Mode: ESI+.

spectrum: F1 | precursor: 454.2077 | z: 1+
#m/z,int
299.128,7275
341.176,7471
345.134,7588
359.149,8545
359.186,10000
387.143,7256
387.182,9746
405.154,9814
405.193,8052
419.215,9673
C22H32NO9+; most likely C22H28O9 as [M+NH4]+. No structure assigned. (p = 0.96). Elutes at 480 s.

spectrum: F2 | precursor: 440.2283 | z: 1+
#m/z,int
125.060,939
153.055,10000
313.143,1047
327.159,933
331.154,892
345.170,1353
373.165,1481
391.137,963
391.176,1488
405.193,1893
C22H34NO8+; most likely C22H30O8 as [M+NH4]+. No structure assigned. (p = 0.95). Elutes at 481 s.

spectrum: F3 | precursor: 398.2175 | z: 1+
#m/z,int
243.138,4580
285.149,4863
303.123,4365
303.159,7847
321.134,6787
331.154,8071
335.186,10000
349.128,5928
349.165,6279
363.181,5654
C20H32NO7+; most likely C20H28O7 as [M+NH4]+. No structure assigned. (p = 0.99). Elutes at 481 s.

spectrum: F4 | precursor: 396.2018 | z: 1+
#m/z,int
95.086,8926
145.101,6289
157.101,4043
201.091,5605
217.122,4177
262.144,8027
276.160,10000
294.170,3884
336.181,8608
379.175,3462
Ion formula C20H30NO7+; adduct and structure open. (p = 1.00). Elutes at 482 s.

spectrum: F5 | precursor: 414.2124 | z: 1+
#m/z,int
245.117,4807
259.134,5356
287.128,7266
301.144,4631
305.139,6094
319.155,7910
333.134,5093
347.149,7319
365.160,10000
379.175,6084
Ion formula C20H32NO8+; adduct and structure open. (p = 1.00). Elutes at 482 s.

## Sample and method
Source given for the study: environmental samples
Instrument: Q Exactive
Study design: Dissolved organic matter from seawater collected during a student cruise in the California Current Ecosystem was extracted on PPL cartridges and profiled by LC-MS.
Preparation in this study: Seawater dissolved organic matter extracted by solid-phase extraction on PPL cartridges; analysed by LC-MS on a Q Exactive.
Extract: solid-phase extraction, PPL cartridge
Material: seawater dissolved organic matter
Setting: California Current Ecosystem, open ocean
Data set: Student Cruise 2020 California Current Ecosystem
